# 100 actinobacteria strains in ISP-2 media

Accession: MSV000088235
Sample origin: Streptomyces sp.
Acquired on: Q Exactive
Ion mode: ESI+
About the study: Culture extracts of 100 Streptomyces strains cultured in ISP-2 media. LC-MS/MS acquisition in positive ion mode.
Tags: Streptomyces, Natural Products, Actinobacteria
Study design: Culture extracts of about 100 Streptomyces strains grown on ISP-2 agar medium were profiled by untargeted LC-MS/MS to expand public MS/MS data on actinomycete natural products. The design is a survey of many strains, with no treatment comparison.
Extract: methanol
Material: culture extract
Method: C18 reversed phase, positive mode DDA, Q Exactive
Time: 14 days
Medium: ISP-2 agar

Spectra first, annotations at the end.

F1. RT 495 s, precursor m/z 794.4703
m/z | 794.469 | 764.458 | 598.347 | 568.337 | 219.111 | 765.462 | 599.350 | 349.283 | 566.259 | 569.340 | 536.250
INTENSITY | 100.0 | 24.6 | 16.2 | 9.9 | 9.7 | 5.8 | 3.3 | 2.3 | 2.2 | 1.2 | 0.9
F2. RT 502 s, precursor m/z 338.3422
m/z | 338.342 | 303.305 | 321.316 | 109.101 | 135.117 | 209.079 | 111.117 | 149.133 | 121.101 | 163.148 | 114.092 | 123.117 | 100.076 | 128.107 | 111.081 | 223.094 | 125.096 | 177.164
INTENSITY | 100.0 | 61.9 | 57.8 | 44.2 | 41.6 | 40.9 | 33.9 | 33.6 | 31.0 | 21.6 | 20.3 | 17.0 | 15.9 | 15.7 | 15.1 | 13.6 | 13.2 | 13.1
ion | C22H44NO+ precursor | C22H39+ (loss of H2O + NH3) | C22H41O+ (loss of NH3) | C8H13+ | C10H15+ | - | C8H15+ | C11H17+ (loss of C11H27NO) | C9H13+ | C12H19+ (loss of C10H25NO) | C6H12NO+ | C9H15+ | C5H10NO+ | C7H14NO+ | - | - | C8H13O+ | C13H21+ (loss of C9H23NO)
F3. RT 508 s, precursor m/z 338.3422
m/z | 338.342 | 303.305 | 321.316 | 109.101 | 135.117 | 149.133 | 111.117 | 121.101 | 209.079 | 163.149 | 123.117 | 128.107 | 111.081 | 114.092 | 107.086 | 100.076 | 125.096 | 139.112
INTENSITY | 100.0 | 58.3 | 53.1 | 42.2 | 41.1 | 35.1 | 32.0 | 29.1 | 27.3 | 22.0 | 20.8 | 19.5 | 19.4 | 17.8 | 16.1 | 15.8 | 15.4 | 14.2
ion | C22H44NO+ precursor | C22H39+ (loss of H2O + NH3) | C22H41O+ (loss of NH3) | C8H13+ | C10H15+ | C11H17+ (loss of C11H27NO) | C8H15+ | C9H13+ | - | C12H19+ (loss of C10H25NO) | C9H15+ | C7H14NO+ | - | C6H12NO+ | - | - | - | C9H15O+ (loss of C13H29N)
F4. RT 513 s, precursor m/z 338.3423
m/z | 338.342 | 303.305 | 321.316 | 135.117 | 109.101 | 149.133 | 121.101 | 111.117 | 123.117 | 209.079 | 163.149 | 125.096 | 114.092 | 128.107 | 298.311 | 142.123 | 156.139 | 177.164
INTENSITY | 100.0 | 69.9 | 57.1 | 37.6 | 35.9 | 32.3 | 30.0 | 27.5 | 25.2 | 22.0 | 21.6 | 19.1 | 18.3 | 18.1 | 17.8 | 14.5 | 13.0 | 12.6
ion | C22H44NO+ precursor | C22H39+ (loss of H2O + NH3) | C22H41O+ (loss of NH3) | C10H15+ | C8H13+ | C11H17+ (loss of C11H27NO) | C9H13+ | C8H15+ | C9H15+ | - | C12H19+ (loss of C10H25NO) | - | C6H12NO+ | C7H14NO+ | - | C8H16NO+ (loss of C14H28) | C9H18NO+ (loss of C13H26) | C13H21+ (loss of C9H23NO)
F5. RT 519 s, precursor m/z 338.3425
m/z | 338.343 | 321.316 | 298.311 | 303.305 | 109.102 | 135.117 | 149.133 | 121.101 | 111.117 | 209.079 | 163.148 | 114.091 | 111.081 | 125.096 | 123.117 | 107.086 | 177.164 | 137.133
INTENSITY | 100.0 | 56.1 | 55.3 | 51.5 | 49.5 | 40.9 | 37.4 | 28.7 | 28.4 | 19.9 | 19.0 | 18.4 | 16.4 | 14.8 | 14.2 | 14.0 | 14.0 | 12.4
ion | C22H44NO+ precursor | C22H41O+ (loss of NH3) | - | C22H39+ (loss of H2O + NH3) | C8H13+ | C10H15+ | C11H17+ (loss of C11H27NO) | C9H13+ | C8H15+ | - | C12H19+ (loss of C10H25NO) | C6H12NO+ | - | C8H13O+ | C9H15+ | C8H11+ | C13H21+ (loss of C9H23NO) | C10H17+

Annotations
F1 (794.4703): Unknown.
F2 (338.3422): Level 3: C22H43NO | [M+H]+ | FA 22:1 amide or isomer. (fatty acid amide)
F3 (338.3422): Tentative: FA 22:1 amide (C22H43NO, [M+H]+). Belongs to fatty acid amide.
F4 (338.3423): [M+H]+ of C22H43NO. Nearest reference: FA 22:1 amide; the fit is partial. Belongs to fatty acid amide.
F5 (338.3425): C22H43NO, [M+H]+: FA 22:1 amide or an isomer (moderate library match). (fatty acid amide)
